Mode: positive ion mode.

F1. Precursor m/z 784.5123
(184.073 | 100) C5H15NO4P+
(185.077 | 23)
(222.014 | 14)
(186.077 | 9)
(236.029 | 4)
Annotation: [M+H]+ of PS 36:4, C42H74NO10P. Confidence 0.93. Elutes at 12.4 min.

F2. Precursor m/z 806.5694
(576.507 | 100)
(184.073 | 77) C5H15NO4P+
(116.071 | 63) C5H10NO2+
(575.503 | 14) C37H67O4+
(806.566 | 7) C46H81NO8P+ precursor
(117.074 | 6)
Annotation: PC 38:6, C46H80NO8P, [M+H]+; phosphatidylcholine by its class-specific fragments. Elutes at 12.2 min.

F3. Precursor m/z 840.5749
(580.529 | 100)
(578.522 | 60)
(579.525 | 46)
(651.534 | 38)
(577.519 | 9) C37H69O4+
(341.305 | 2)
(266.256 | 2)
(240.240 | 2)
Annotation: Level 3: PG 40:6 | C46H79O10P | [M+NH4]+. Elutes at 12.4 min.

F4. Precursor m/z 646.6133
(628.505 | 100)
(466.453 | 93)
(264.269 | 90) C18H34N+
(265.272 | 83)
(505.388 | 51)
(266.275 | 40)
(465.450 | 40)
(448.443 | 39)
(464.446 | 24) C30H58NO2+
(447.439 | 15)
Annotation: Level 3: Cer 18:1;O2/24:2 | C42H79NO3 | [M+H]+. Elutes at 7.9 min.

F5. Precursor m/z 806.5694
(576.506 | 100)
(116.071 | 67) C5H10NO2+
(184.073 | 61) C5H15NO4P+
(575.503 | 15) C37H67O4+
(211.924 | 13)
(117.074 | 8)
(806.562 | 4) C46H81NO8P+ precursor
(211.910 | 3)
(211.955 | 3)
(211.964 | 3)
Annotation: Fragments are those of a phosphatidylcholine. Mass fits PC 38:6, C46H80NO8P, as [M+H]+. Elutes at 12.3 min.

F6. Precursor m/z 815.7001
(211.928 | 100)
(184.073 | 62) C5H15NO4P+
(211.914 | 21)
(211.956 | 13)
(211.964 | 9)
(211.972 | 8)
(555.518 | 8)
(211.981 | 7)
(211.905 | 5)
(199.126 | 5)
Annotation: Lipid: SM 42:1;O2 (C47H95N2O6P, [M+H]+). Elutes at 9.7 min.

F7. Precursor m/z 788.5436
(647.503 | 100) C36H72O7P+
(361.273 | 45) C23H37O3+
(547.471 | 22) C35H63O4+
(72.081 | 17) C4H10N+
(184.073 | 15) C5H15NO4P+
(203.180 | 11) C15H23+
(269.226 | 7) C20H29+
(119.086 | 3)
(549.478 | 2)
(712.947 | 2)
Annotation: [M+H]+ of PS 36:2, C42H78NO10P. Confidence 0.94. Elutes at 11.8 min.

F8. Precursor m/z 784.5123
(184.073 | 100) C5H15NO4P+
(185.077 | 22)
(236.029 | 15)
(116.071 | 11) C5H10NO2+
(186.078 | 6)
(207.998 | 6)
(711.643 | 3)
Annotation: [M+H]+ of PS 36:4, C42H74NO10P. Confidence 0.94. Elutes at 12.3 min.

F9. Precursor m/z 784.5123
(207.998 | 100)
(599.501 | 31)
(210.002 | 13)
(209.002 | 12)
(577.509 | 11)
(184.073 | 10)
(712.903 | 4)
(313.273 | 4) C19H37O3+
(186.078 | 3)
(712.841 | 2)
Annotation: phosphatidylserine; PS 36:4; C42H74NO10P; [M+H]+. Elutes at 11.5 min.

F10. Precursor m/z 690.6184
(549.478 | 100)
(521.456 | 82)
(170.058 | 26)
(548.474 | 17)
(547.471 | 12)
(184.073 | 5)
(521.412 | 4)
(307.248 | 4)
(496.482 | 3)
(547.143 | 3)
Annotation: Unknown. Elutes at 12.2 min.

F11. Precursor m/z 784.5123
(207.998 | 100)
(599.502 | 31) C39H67O4+
(712.300 | 24)
(210.002 | 10)
(236.030 | 10)
(313.273 | 7)
(577.510 | 7)
(209.002 | 7)
(184.073 | 7)
(189.781 | 6)
Annotation: [M+H]+ of PS 36:4, C42H74NO10P (rule-based lipid annotation). Elutes at 11.9 min.

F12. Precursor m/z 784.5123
(184.073 | 100) C5H15NO4P+
(236.029 | 31)
(185.077 | 24)
(116.071 | 24) C5H10NO2+
(207.998 | 14)
(186.078 | 7)
(712.647 | 4)
(210.002 | 2)
Annotation: [M+H]+ of PS 36:4, C42H74NO10P. Confidence 0.94. Elutes at 12.2 min.

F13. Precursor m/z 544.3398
(211.800 | 100)
(184.074 | 34) C5H15NO4P+
(544.341 | 14) C28H51NO7P+ precursor
(104.107 | 12) C5H14NO+
(475.270 | 4)
(270.803 | 4)
(379.794 | 4)
(421.821 | 3)
(67.986 | 3)
(65.884 | 3)
Annotation: Lipid: LPC 20:4 (C28H50NO7P, [M+H]+). Elutes at 3.3 min.

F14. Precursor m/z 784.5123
(184.073 | 100) C5H15NO4P+
(185.077 | 21)
(236.029 | 12)
(186.078 | 8)
(116.071 | 8) C5H10NO2+
Annotation: [M+H]+ of PS 36:4, C42H74NO10P. Confidence 0.94. Elutes at 12.3 min.

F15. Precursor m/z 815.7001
(184.073 | 100) C5H15NO4P+
(185.077 | 15)
(712.433 | 14)
(76.996 | 5)
(358.410 | 4)
(193.847 | 4)
(281.242 | 4)
(209.929 | 4)
(347.727 | 4)
(129.920 | 4)
Annotation: Level 3: SM 42:1;O2 | C47H95N2O6P | [M+H]+. Elutes at 9.7 min.

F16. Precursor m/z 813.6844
(551.495 | 100)
(553.500 | 81)
(184.073 | 53) C5H15NO4P+
(552.498 | 44)
(550.490 | 26)
(711.833 | 11)
(71.086 | 10) C5H11+
(711.893 | 9)
(81.070 | 8) C6H9+
(97.101 | 6) C7H13+
Annotation: sphingomyelin; SM 42:2;O2; C47H93N2O6P; [M+H]+. Elutes at 10.9 min.

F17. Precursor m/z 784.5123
(207.998 | 100)
(599.501 | 36)
(209.002 | 20)
(577.512 | 18)
(210.003 | 13)
(712.480 | 7)
(184.073 | 5)
(313.274 | 4) C19H37O3+
(576.508 | 3)
(186.078 | 3)
Annotation: Fragments are those of a phosphatidylserine. Mass fits PS 36:4, C42H74NO10P, as [M+H]+. Elutes at 11.5 min.

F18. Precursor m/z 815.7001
(184.073 | 100) C5H15NO4P+
(185.077 | 13)
(711.901 | 11)
(154.989 | 3)
(126.989 | 3)
(245.152 | 3)
(647.307 | 3)
(463.159 | 3)
(64.940 | 3)
(191.085 | 3)
Annotation: Fragments are those of a sphingomyelin. Mass fits SM 42:1;O2, C47H95N2O6P, as [M+H]+. Elutes at 9.9 min.

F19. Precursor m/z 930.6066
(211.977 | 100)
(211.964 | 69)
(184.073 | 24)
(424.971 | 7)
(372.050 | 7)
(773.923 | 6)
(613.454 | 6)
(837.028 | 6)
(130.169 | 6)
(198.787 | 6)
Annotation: Unknown. Elutes at 5.2 min.

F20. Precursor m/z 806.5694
(184.073 | 100) C5H15NO4P+
(719.450 | 11)
(712.806 | 10)
(576.506 | 9)
(806.570 | 4) C46H81NO8P+ precursor
(104.027 | 3)
(187.912 | 3)
(318.271 | 3)
(92.866 | 3)
(342.768 | 3)
Annotation: Fragments are those of a phosphatidylcholine. Mass fits PC 38:6, C46H80NO8P, as [M+H]+. Elutes at 11.5 min.

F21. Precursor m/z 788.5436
(647.503 | 100) C36H72O7P+
(72.081 | 62) C4H10N+
(361.274 | 44) C23H37O3+
(184.073 | 37) C5H15NO4P+
(713.009 | 14)
(203.180 | 6) C15H23+
(547.469 | 6)
(269.227 | 5) C20H29+
(575.502 | 4)
(119.086 | 4)
Annotation: [M+H]+ of PS 36:2, C42H78NO10P. Confidence 0.93. Elutes at 11.8 min.

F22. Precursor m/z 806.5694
(184.073 | 100) C5H15NO4P+
(576.507 | 42)
(116.071 | 26) C5H10NO2+
(806.569 | 6) C46H81NO8P+ precursor
(575.502 | 6) C37H67O4+
(117.074 | 3)
Annotation: Level 3: PC 38:6 | C46H80NO8P | [M+H]+. Elutes at 12.0 min.

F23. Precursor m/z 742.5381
(184.073 | 100) C5H15NO4P+
(546.788 | 13)
(573.479 | 12)
(528.777 | 10)
(712.872 | 10)
(742.533 | 4) C41H77NO8P+ precursor
(228.931 | 2)
(271.782 | 2)
(251.790 | 2)
(64.962 | 2)
Annotation: The ion is C41H77NO8P+. Confidence 0.99. Elutes at 11.2 min.

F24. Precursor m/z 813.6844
(184.073 | 100) C5H15NO4P+
(235.993 | 34)
(712.892 | 22)
(578.522 | 10)
(607.655 | 7)
(357.271 | 6)
(459.002 | 6)
(453.907 | 5)
(552.499 | 5)
(88.056 | 5)
Annotation: Fragments are those of a sphingomyelin. Mass fits SM 42:2;O2, C47H93N2O6P, as [M+H]+. Elutes at 12.4 min.

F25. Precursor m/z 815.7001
(266.004 | 100)
(184.073 | 60) C5H15NO4P+
(550.490 | 27)
(711.864 | 27)
(267.007 | 13)
(632.491 | 9)
(228.256 | 8)
(480.269 | 8)
(321.215 | 7)
(111.134 | 7)
Annotation: [M+H]+ of SM 42:1;O2, C47H95N2O6P (rule-based lipid annotation). Elutes at 11.1 min.

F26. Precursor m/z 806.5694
(576.507 | 100)
(116.071 | 71) C5H10NO2+
(184.073 | 59) C5H15NO4P+
(575.503 | 17) C37H67O4+
(637.540 | 9)
(117.074 | 9)
(355.284 | 5) C21H39O4+
(577.520 | 5) C37H69O4+
(381.300 | 4) C23H41O4+
(72.081 | 3)
Annotation: PC 38:6, C46H80NO8P, [M+H]+; phosphatidylcholine by its class-specific fragments. Elutes at 12.4 min.

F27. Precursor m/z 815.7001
(184.073 | 100) C5H15NO4P+
(712.665 | 12)
(218.166 | 6)
(712.599 | 6) C42H83NO5P+
(131.082 | 6) C5H11N2O2+
(71.078 | 5)
(716.488 | 5)
(209.168 | 5)
(628.226 | 5)
(79.888 | 5)
Annotation: Level 3: SM 42:1;O2 | C47H95N2O6P | [M+H]+. Elutes at 9.9 min.

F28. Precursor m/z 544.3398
(211.798 | 100)
(184.073 | 38) C5H15NO4P+
(86.060 | 12) C4H8NO+
(544.338 | 8) C28H51NO7P+ precursor
(104.107 | 5) C5H14NO+
(296.063 | 4)
(317.120 | 4)
(479.660 | 4)
(219.861 | 4)
(352.894 | 3)
Annotation: Level 3: LPC 20:4 | C28H50NO7P | [M+H]+. Elutes at 3.4 min.

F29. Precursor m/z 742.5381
(184.073 | 100) C5H15NO4P+
(192.003 | 18)
(712.883 | 14)
(72.081 | 14) C4H10N+
(732.451 | 13)
(693.447 | 7)
(694.453 | 7)
(146.982 | 6)
(569.452 | 5)
(570.459 | 5)
Annotation: Ion formula probably C41H77NO8P+. Elutes at 11.8 min.

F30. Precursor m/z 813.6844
(211.926 | 100)
(184.073 | 52) C5H15NO4P+
(211.913 | 34)
(211.936 | 21)
(211.960 | 10)
(237.988 | 8)
(89.060 | 8)
(57.071 | 7) C4H9+
(280.114 | 6)
(211.968 | 6)
Annotation: Lipid: SM 42:2;O2 (C47H93N2O6P, [M+H]+). Elutes at 11.8 min.

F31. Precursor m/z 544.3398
(211.801 | 100)
(184.073 | 39) C5H15NO4P+
(544.339 | 20) C28H51NO7P+ precursor
(104.107 | 7) C5H14NO+
(513.779 | 4)
(210.146 | 3)
(247.120 | 3)
(192.871 | 3)
(98.047 | 3)
(64.995 | 3)
Annotation: Lipid: LPC 20:4 (C28H50NO7P, [M+H]+). Elutes at 3.3 min.

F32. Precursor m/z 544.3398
(184.074 | 100) C5H15NO4P+
(211.796 | 96)
(211.809 | 83)
(544.335 | 49) C28H51NO7P+ precursor
(104.107 | 25) C5H14NO+
(199.861 | 7)
(353.172 | 6) C15H30O7P+
(70.903 | 6)
(225.791 | 6)
(79.055 | 5) C6H7+
Annotation: Fragments are those of a lysophosphatidylcholine. Mass fits LPC 20:4, C28H50NO7P, as [M+H]+. Elutes at 3.2 min.

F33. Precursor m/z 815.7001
(211.924 | 100)
(211.963 | 84)
(184.073 | 80) C5H15NO4P+
(211.953 | 70)
(211.974 | 40)
(211.940 | 36)
(211.906 | 15)
(72.081 | 9) C4H10N+
(607.505 | 8)
(211.986 | 7)
Annotation: SM 42:1;O2, C47H95N2O6P, [M+H]+; sphingomyelin by its class-specific fragments. Elutes at 10.5 min.

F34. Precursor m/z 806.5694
(184.073 | 100) C5H15NO4P+
(637.529 | 11)
(576.506 | 11)
(354.272 | 5)
(72.081 | 4) C4H10N+
(382.302 | 4)
(185.076 | 4)
(535.326 | 2)
(222.089 | 2)
(353.267 | 2)
Annotation: Level 3: PC 38:6 | C46H80NO8P | [M+H]+. Elutes at 11.2 min.

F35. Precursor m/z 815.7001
(184.073 | 100) C5H15NO4P+
(712.778 | 15)
(185.076 | 8)
(64.982 | 5)
(339.705 | 4)
(366.066 | 4)
(108.037 | 4)
(59.966 | 4)
(76.993 | 4)
(325.363 | 4)
Annotation: sphingomyelin; SM 42:1;O2; C47H95N2O6P; [M+H]+. Elutes at 9.2 min.

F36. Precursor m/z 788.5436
(647.503 | 100) C36H72O7P+
(361.274 | 40) C23H37O3+
(547.471 | 25) C35H63O4+
(184.073 | 20) C5H15NO4P+
(203.179 | 10) C15H23+
(72.081 | 10) C4H10N+
(713.184 | 8)
(647.440 | 4)
(133.101 | 3)
(269.226 | 3)
Annotation: [M+H]+ of PS 36:2, C42H78NO10P. Confidence 0.94. Elutes at 11.9 min.

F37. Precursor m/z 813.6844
(235.993 | 100)
(184.073 | 88) C5H15NO4P+
(578.522 | 39)
(712.739 | 23)
(116.071 | 18) C5H10NO2+
(120.966 | 10)
(553.509 | 7)
(600.507 | 6)
(282.329 | 5)
(304.921 | 5)
Annotation: SM 42:2;O2, C47H93N2O6P, [M+H]+; sphingomyelin by its class-specific fragments. Elutes at 12.3 min.

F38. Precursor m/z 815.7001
(184.073 | 100) C5H15NO4P+
(211.935 | 48)
(211.919 | 40)
(211.966 | 23)
(211.957 | 22)
(185.077 | 20)
(211.946 | 19)
(211.975 | 15)
(211.908 | 6)
(640.976 | 4)
Annotation: Fragments are those of a sphingomyelin. Mass fits SM 42:1;O2, C47H95N2O6P, as [M+H]+. Elutes at 9.3 min.

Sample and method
Organism or sample type: Saccharomyces cerevisiae
Acquired on: Q Exactive
Material: yeast lipid extract spiked with target lipid standards
Method: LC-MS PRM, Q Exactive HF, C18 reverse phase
Title: MetaboLights MTBLS1376 - GNPS LipidCreator workbench to probe the lipidomic landscape - Targeted lipidomics analysis of S. cerevisiae to determine true and false identification
Keywords: GNPS Metabolomics MetaboLights
